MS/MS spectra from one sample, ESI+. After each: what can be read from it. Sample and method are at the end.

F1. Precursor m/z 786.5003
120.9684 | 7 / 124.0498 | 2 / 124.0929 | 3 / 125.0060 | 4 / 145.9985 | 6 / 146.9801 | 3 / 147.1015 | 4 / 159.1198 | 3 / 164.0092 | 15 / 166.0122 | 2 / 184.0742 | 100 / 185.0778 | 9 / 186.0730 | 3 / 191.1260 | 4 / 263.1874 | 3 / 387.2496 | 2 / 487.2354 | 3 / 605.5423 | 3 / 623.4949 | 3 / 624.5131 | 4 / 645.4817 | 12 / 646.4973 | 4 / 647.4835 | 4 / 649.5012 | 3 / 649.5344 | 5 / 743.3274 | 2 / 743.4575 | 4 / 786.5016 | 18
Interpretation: Composition C43H74NNaO8P+; not identified further. Class: Glycerophospholipids. Another ion of the same compound would help confirm this. tR 9.5 min.
Peak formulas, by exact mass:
  m/z 120.9684 C2H2O4P+
  m/z 145.9985 C2H6NNaO3P+
  m/z 164.0092 C2H8NNaO4P+
  m/z 649.5344 C40H74O4P+
  m/z 786.5016 precursor

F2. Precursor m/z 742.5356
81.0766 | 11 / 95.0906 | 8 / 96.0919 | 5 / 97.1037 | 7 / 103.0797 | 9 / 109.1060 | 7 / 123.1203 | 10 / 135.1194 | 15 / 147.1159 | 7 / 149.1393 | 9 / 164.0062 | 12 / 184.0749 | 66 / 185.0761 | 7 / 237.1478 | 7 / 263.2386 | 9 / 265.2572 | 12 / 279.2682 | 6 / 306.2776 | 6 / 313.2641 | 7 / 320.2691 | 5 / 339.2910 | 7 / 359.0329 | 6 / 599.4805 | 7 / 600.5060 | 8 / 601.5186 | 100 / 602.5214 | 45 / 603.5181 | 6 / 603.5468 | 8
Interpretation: Composition C41H77NO8P+; not identified further. Class: Glycerophospholipids. tR 9.7 min.
Peak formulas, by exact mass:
  m/z 237.1478 C14H21O3+
  m/z 263.2386 C18H31O+
  m/z 279.2682 C19H35O+
  m/z 339.2910 C21H39O3+
  m/z 599.4805 C35H68O5P+
  m/z 601.5186 C39H69O4+

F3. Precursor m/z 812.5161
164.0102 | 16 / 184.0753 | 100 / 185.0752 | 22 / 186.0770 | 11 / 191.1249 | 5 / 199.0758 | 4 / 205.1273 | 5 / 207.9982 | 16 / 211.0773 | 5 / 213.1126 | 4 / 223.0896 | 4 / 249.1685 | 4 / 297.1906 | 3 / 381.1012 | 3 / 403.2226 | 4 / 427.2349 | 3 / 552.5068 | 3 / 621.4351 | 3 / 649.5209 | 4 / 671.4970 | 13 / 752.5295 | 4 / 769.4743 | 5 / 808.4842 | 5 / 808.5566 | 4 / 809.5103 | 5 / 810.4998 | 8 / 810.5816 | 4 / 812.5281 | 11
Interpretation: Composition C47H75NO8P+; not identified further. Class: Glycerophospholipids. tR 9.8 min.
Peak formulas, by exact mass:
  m/z 164.0102 C4H7NO4P+
  m/z 184.0753 C12H10NO+
  m/z 213.1126 C11H17O4+
  m/z 649.5209 C43H69O4+
  m/z 812.5281 precursor

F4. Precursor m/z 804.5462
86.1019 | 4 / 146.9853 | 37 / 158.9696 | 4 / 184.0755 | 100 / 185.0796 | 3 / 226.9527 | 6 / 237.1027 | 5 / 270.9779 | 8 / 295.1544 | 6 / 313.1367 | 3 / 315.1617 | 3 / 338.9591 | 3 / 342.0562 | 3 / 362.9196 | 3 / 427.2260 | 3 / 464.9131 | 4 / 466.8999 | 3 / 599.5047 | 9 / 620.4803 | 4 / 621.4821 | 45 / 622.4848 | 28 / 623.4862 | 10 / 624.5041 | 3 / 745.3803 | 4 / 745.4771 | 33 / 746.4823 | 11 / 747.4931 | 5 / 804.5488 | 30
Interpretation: Composition C44H80NNaO8P+; not identified further. Class: Glycerophospholipids. tR 10.6 min.
Peak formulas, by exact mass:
  m/z 146.9853 C4H4O4P+
  m/z 184.0755 C12H10NO+
  m/z 295.1544 C16H23O5+
  m/z 745.4771 C41H71NaO8P+ loss of C3H9N
  m/z 747.4931 C41H73NaO8P+ loss of C3H7N
  m/z 804.5488 precursor

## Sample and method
Species: Mus musculus
MS platform: maXis 4G
Preparation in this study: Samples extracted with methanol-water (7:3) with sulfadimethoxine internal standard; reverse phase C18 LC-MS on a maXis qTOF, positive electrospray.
Treatment: taurocholic acid gavage
Extract: methanol-water (7:3)
Material: liver
Data set: Bile acids gavage experiment
